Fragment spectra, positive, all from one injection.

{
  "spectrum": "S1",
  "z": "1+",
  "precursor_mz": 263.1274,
  "ms2": [[189.0912, 100, "C12H13O2+"], [171.0806, 61, "C12H11O+"], [263.1275, 22, "C15H19O4+ precursor"], [217.1226, 17, "C14H17O2+"], [245.1175, 15, "C15H17O3+"], [116.0710, 10], [143.0855, 8, "C11H11+"], [199.1120, 5, "C14H15O+"], [221.9306, 4], [161.1205, 3], [106.1014, 3]]
}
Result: The ion is C15H19O4+. (p = 1.00). Retention 8.8 min.

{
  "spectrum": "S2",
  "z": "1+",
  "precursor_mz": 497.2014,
  "ms2": [[191.1067, 100, "C12H15O2+"], [177.0911, 44, "C11H13O2+"], [231.1381, 38, "C15H19O2+"], [249.1483, 33, "C15H21O3+"], [216.0192, 11], [189.0911, 11, "C12H13O2+"], [213.1271, 10, "C15H17O+"], [171.0803, 10, "C12H11O+"], [127.0392, 10, "C6H7O3+"], [85.0289, 9, "C4H5O2+"], [173.0961, 7, "C12H13O+"], [109.0288, 5, "C6H5O2+"], [175.0752, 5, "C11H11O2+"], [145.0495, 4, "C6H9O4+"], [69.0340, 4], [163.0750, 3], [87.0083, 3], [216.2562, 3], [157.0658, 3], [209.9483, 3], [308.9755, 3], [219.1377, 3], [253.9448, 2], [104.9301, 2]]
}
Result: The ion is C24H33O11+. (p = 0.99). Retention 8.8 min.

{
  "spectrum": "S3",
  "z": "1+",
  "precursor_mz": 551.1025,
  "ms2": [[303.0500, 100, "C15H11O7+"], [215.8092, 19], [507.1815, 12], [303.1206, 7], [127.0388, 6, "C6H7O3+"], [82.1005, 5], [337.7379, 5], [85.0289, 5, "C4H5O2+"], [286.8772, 5], [536.2158, 5], [190.1224, 4], [97.9865, 4], [192.0232, 4]]
}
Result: The ion is C24H23O15+. (p = 0.99). Retention 8.8 min.
Possible structures (probability): Quercetin 3-O-malonylglucoside, O=C(O)CC(=O)OCC1OC(Oc2c(-c3ccc(O)c(O)c3)oc3cc(O)cc(O)c3c2=O)C(O)C(O)C1O as [M+H]+: 0.15; delphinidin 3-O-(6''-O-malonyl)-glucoside, O=C(O)CC(=O)OCC1OC(Oc2cc3c(O)cc(O)cc3[o+]c2-c2cc(O)c(O)c(O)c2)C(O)C(O)C1O as [M]+: 0.04; other: 0.81

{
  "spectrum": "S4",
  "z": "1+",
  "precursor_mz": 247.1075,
  "ms2": [[188.0708, 100, "C11H10NO2+"], [201.1023, 97, "C12H13N2O+"], [159.0919, 81, "C10H11N2+ tryptophan immonium"], [205.0973, 28, "C11H13N2O2+"], [130.0654, 25, "C9H8N+ indolylmethyl (quinolinium)"], [146.0603, 15, "C9H8NO+"], [187.0867, 15, "C11H11N2O+"], [229.0978, 12, "C13H13N2O2+"], [170.0601, 8, "C11H8NO+"], [247.1082, 5, "C13H15N2O3+ precursor"], [223.9188, 5], [176.9720, 4], [184.0755, 4, "C12H10NO+"], [211.0866, 4, "C13H11N2O+"], [132.0808, 4, "C9H10N+"], [160.0758, 3, "C10H10NO+"], [177.9741, 3], [185.9313, 3], [183.0913, 3, "C12H11N2+"], [195.9851, 3], [80.9832, 2], [139.0424, 2], [88.9677, 2], [135.1743, 2], [124.0122, 2], [55.9203, 2]]
}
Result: C13H14N2O3, seen as [M+H]+. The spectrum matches N-Acetyltryptophan, CC(O)=NC(Cc1c[nH]c2ccccc12)C(=O)O (MSI level 2). A positional isomer or stereoisomer could give the same spectrum. Retention 8.8 min.

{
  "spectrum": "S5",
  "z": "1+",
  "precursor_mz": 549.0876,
  "ms2": [[301.0342, 100, "C15H9O7+"], [273.0393, 51, "C14H9O6+"], [127.0392, 11, "C6H7O3+"], [85.0290, 11, "C4H5O2+"], [245.0444, 9, "C13H9O5+"], [109.0285, 8, "C6H5O2+"], [159.0290, 7, "C6H7O5+"], [303.0493, 6], [87.0080, 5, "C3H3O3+"], [319.0435, 4], [69.0340, 4], [145.0495, 4], [105.0182, 3], [217.0493, 3], [97.0289, 3], [81.0342, 3], [235.9924, 2], [133.1563, 2], [98.1088, 2], [387.4586, 2], [415.1859, 2], [237.7823, 2]]
}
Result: The ion is C24H21O15+. (p = 0.97). Retention 8.9 min.

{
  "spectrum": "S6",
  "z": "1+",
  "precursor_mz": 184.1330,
  "ms2": [[184.1333, 100, "C10H18NO2+ precursor"], [121.1014, 63, "C9H13+"], [138.1279, 49, "C9H16N+"], [139.1118, 49, "C9H15O+"], [97.1017, 24, "C7H13+"], [156.1386, 22, "C9H18NO+"], [93.0705, 21, "C7H9+"], [81.0705, 21, "C6H9+"], [149.0961, 20, "C10H13O+"], [113.9640, 19], [69.0706, 18, "C5H9+"], [141.9836, 16], [114.9677, 13], [111.1173, 12, "C8H15+"], [119.9882, 12], [166.1230, 11, "C10H16NO+"], [118.9678, 11], [143.0193, 10], [141.9584, 10], [100.0763, 9, "C5H10NO+"], [167.1070, 9, "C10H15O2+"], [84.9603, 9], [131.0854, 8, "C10H11+"], [97.0652, 8, "C6H9O+"], [137.9984, 8], [145.9624, 7], [60.9584, 7], [85.0975, 6], [161.0298, 6], [101.9775, 6], [66.0413, 6], [81.8809, 5], [58.0835, 5], [155.8543, 5]]
}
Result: The ion is C10H18NO2+. (p = 1.00). Retention 9.0 min.

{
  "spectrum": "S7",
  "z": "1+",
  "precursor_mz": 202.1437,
  "ms2": [[184.1333, 100, "C10H18NO2+"], [128.9510, 63], [158.9614, 23], [146.9615, 19], [121.1014, 19, "C9H13+"], [139.1118, 18, "C9H15O+"], [156.1382, 15, "C9H18NO+"], [138.1277, 11, "C9H16N+"], [114.9719, 10], [166.1225, 8, "C10H16NO+"], [130.9494, 6], [88.9689, 6], [155.9572, 6], [149.0965, 6, "C10H13O+"], [144.0807, 5], [167.1064, 5, "C10H15O2+"], [55.9352, 5], [115.9598, 4], [111.1174, 4, "C8H15+"], [84.9602, 4], [160.9590, 4], [137.9498, 4], [176.9721, 3], [95.0864, 3], [169.9545, 3], [137.9435, 3], [128.8937, 3], [91.9158, 3]]
}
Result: C10H20NO3+; most likely C10H19NO3 as [M+H]+. No structure assigned. (p = 0.96). Retention 9.0 min.
Possible structures for C10H19NO3 [M+H]+ (probability): 10-amino-10-oxodecanoic acid, NC(=O)CCCCCCCCC(=O)O: 0.46; other: 0.54

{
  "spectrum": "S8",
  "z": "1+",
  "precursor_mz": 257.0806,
  "ms2": [[257.0807, 100, "C15H13O4+ precursor"], [242.0574, 64, "C14H10O4+•"], [239.0703, 29, "C15H11O3+"], [215.0703, 20, "C13H11O3+"], [229.0861, 13, "C14H13O3+"], [233.9000, 10], [213.0546, 7, "C13H9O3+"], [201.0910, 7, "C13H13O2+"], [205.8807, 4], [241.0497, 4, "C14H9O4+"], [211.0754, 4, "C14H11O2+"], [214.0616, 4], [233.8760, 3], [173.0600, 3, "C11H9O2+"], [240.0786, 2], [192.9613, 2], [140.0687, 2], [192.9451, 2], [228.0791, 2], [223.8911, 2], [220.9103, 2], [187.0760, 2], [225.0546, 2], [183.0804, 2], [92.9796, 2]]
}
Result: C15H13O4+; most likely C15H12O4 as [M+H]+. No structure assigned. (p = 0.74). Retention 9.1 min.

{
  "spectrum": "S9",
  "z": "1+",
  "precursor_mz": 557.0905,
  "ms2": [[557.0902, 100, "C24H22NaO14+ precursor"], [309.0371, 26, "C15H10NaO6+"], [513.1005, 20, "C23H22NaO12+"], [308.0292, 19, "C15H9NaO6+•"], [271.0428, 12, "C9H12NaO8+"], [471.0887, 6], [227.0525, 5, "C8H12NaO6+"], [218.1456, 3], [218.1353, 2], [555.1675, 2], [296.7237, 2], [278.2714, 2], [54.9898, 2], [372.0508, 2], [198.0140, 2], [183.9307, 2]]
}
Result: C24H22NaO14+; most likely C24H22O14 as [M+Na]+. No structure assigned. Likely class: Flavonoids. (p = 0.97). Retention 9.3 min.
Possible structures for C24H22O14 [M+Na]+ (probability): UNII-Y21Y84KXUM, O=C(O)CC(=O)OCC1OC(Oc2c(-c3ccc(O)cc3)oc3cc(O)cc(O)c3c2=O)C(O)C(O)C1O: 0.49; O=C(O)CC(=O)OC1C(O)C(CO)OC(Oc2c(-c3ccc(O)cc3)oc3cc(O)cc(O)c3c2=O)C1O: 0.13; O=C(O)CC(=O)OC1C(CO)OC(Oc2c(-c3ccc(O)cc3)oc3cc(O)cc(O)c3c2=O)C(O)C1O: 0.11; other: 0.27

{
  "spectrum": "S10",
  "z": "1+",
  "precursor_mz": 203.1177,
  "ms2": [[144.0809, 100, "C10H10N+"], [147.1169, 13, "C11H15+"], [186.0912, 4, "C12H12NO+"], [133.1014, 4], [119.0859, 4], [81.0704, 3], [109.1016, 3], [105.0703, 3], [203.1180, 3, "C12H15N2O+ precursor"], [161.1325, 2], [95.0861, 2]]
}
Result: C12H15N2O+; most likely C12H14N2O as [M+H]+. No structure assigned. (p = 0.93). Retention 9.6 min.
Possible structures for C12H14N2O [M+H]+ (probability): N-Acetyltryptamine, CC(=O)NCCc1c[nH]c2ccccc12: 0.19; other: 0.81

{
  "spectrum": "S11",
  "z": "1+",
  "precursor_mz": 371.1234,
  "ms2": [[371.1239, 100, "C19H19N2O6+ precursor"], [299.1390, 86, "C17H19N2O3+"], [256.0842, 69, "C14H12N2O3+•"], [284.1156, 61, "C16H16N2O3+•"], [257.0682, 45, "C14H11NO4+•"], [300.1230, 45, "C17H18NO4+"], [267.1127, 43, "C16H15N2O2+"], [282.1126, 42, "C17H16NO3+"], [285.0994, 20, "C16H15NO4+•"], [259.0966, 20, "C15H15O4+"], [325.1186, 17, "C18H17N2O4+"], [268.0972, 13, "C16H14NO3+"], [269.0917, 11], [310.0946, 10, "C17H14N2O4+•"], [282.0638, 9, "C15H10N2O4+•"], [283.1206, 9, "C17H17NO3+•"], [258.0761, 8, "C14H12NO4+"], [258.1127, 6, "C15H16NO3+"], [280.8134, 6], [255.0887, 6], [255.0755, 5], [293.0927, 5, "C17H13N2O3+"], [355.0702, 4], [285.0091, 4], [272.1279, 4, "C16H18NO3+"], [353.1142, 4, "C19H17N2O5+"], [270.0757, 4], [239.0815, 3, "C14H11N2O2+"], [257.0909, 3], [266.1190, 3], [167.0700, 3], [194.7722, 3], [244.0732, 3], [365.7567, 3], [334.7436, 3], [346.2741, 3]]
}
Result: The ion is C19H19N2O6+. (p = 0.95). Retention 9.6 min.

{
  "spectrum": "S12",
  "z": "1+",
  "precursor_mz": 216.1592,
  "ms2": [[198.1489, 100, "C11H20NO2+"], [133.9305, 37], [174.9766, 29], [151.9411, 27], [153.1275, 14, "C10H17O+"], [135.1171, 13, "C10H15+"], [152.1435, 13, "C10H18N+"], [170.1538, 11, "C10H20NO+"], [126.9555, 9], [192.9868, 8], [180.1384, 7, "C11H18NO+"], [174.9568, 6], [69.0704, 5, "C5H9+"], [97.0649, 5, "C6H9O+"], [171.1493, 5], [151.9786, 4], [163.1117, 4], [81.0706, 4], [192.9670, 3], [107.0862, 3], [95.0860, 3], [143.9108, 2], [143.9181, 2], [108.9245, 2], [68.9630, 2]]
}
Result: C11H22NO3+; most likely C11H21NO3 as [M+H]+. No structure assigned. (p = 0.93). Retention 9.7 min.
Possible structures for C11H21NO3 [M+H]+ (probability): 11-amino-11-oxoundecanoic acid, NC(=O)CCCCCCCCCC(=O)O (in silico): 0.12; other: 0.88

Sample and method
Species: Gossypium
Instrument: Q Exactive
Preparation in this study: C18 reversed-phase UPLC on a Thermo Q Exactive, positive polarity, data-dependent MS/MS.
Material: cotton leaves
Method: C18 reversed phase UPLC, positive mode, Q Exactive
Study: Massive Cotton pos gutcontent faeces
Accession: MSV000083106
